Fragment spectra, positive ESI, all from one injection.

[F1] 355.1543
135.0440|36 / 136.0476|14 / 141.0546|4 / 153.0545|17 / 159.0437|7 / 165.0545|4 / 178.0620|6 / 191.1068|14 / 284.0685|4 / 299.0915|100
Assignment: C21H22O5, [M+H]+: 1-Methoxyphaseollidin or an isomer (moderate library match). COc1cc(O)cc2c1C1Oc3c(ccc(O)c3CC=C(C)C)C1CO2. Belongs to Phenylpropanoids and polyketides / Isoflavonoids. Eluted at 515 s.
Peaks: m/z 299.0915 C17H15O5+ loss of C4H8; m/z 191.1068 C12H15O2+ loss of C9H8O3; m/z 165.0545 C9H9O3+ loss of C12H14O2; m/z 159.0437 C10H7O2+ loss of C11H16O3; m/z 153.0545 C8H9O3+; m/z 141.0546 C7H9O3+; m/z 135.0440 C8H7O2+

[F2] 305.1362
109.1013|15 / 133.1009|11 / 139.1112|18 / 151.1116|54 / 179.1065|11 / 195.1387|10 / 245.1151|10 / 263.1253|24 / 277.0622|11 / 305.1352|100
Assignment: Level 3: C15H22O5 | [M+Na]+ | artemisinin or isomer | CC1CCC2C(C)C(=O)OC3OC4(C)CCC1C32OO4. Belongs to Lipids and lipid-like molecules / Prenol lipids. Eluted at 516 s.
Peaks: m/z 305.1352 precursor; m/z 263.1253 C13H20NaO4+ loss of C2H2O; m/z 245.1151 C13H18NaO3+ loss of C2H4O2; m/z 195.1387 C12H19O2+ loss of C3H3NaO3; m/z 179.1065 C11H15O2+ loss of C4H7NaO3; m/z 151.1116 C10H15O+ loss of C5H7NaO4; m/z 139.1112 C9H15O+ loss of C6H7NaO4; m/z 133.1009 C10H13+ loss of C5H9NaO5; m/z 109.1013 C8H13+ loss of C7H9NaO5

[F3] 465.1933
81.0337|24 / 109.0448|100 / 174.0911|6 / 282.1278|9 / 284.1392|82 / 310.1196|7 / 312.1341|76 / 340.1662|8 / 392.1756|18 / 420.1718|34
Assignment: [M+H]+ of C25H25FN4O4: COc1ccc2[nH]c3c(c2c1)CCN1C(=O)N(C(C)C(=O)NCc2ccc(F)cc2)C(=O)C31C, or an isomer much like it. Eluted at 517 s.
Peaks: m/z 420.1718 C24H23FN3O3+ loss of CH3NO; m/z 392.1756 C23H23FN3O2+ loss of C2H3NO2; m/z 312.1341 C17H18N3O3+ loss of C8H8FNO; m/z 310.1196 C14H17FN3O4+ loss of C11H9N; m/z 284.1392 C16H18N3O2+ loss of C9H8FNO2; m/z 174.0911 C11H12NO+; m/z 109.0448 C7H6F+
Ranked candidates for C25H25FN4O4 [M+H]+: COc1ccc2[nH]c3c(c2c1)CCN1C(=O)N(C(C)C(=O)NCc2ccc(F)cc2)C(=O)C31C: 93%; none of these: 7%

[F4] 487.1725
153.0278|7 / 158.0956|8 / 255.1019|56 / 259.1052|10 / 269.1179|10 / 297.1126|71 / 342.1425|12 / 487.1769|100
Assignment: No annotation. Eluted at 518 s.

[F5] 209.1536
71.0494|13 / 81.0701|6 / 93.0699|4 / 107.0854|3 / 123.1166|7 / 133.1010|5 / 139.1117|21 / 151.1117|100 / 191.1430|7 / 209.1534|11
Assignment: The ion is C13H21O2+. Eluted at 518 s.
Peaks: m/z 209.1534 precursor; m/z 191.1430 C13H19O+ loss of H2O; m/z 151.1117 C10H15O+ loss of C3H6O; m/z 139.1117 C9H15O+ loss of C4H6O; m/z 133.1010 C10H13+ loss of C3H8O2; m/z 123.1166 C9H15+ loss of C4H6O2; m/z 93.0699 C7H9+ loss of C6H12O2; m/z 81.0701 C6H9+ loss of C7H12O2; m/z 71.0494 C4H7O+ loss of C9H14O

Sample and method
Acquired on: Q Exactive
Preparation in this study: Natural product library mixture, with and without UV exposure, analysed by LC-MS on a Q Exactive.
Material: natural products mixture
Treatment: no UV (control)
Study: NIH Natural products mixture exposed to UV light
MassIVE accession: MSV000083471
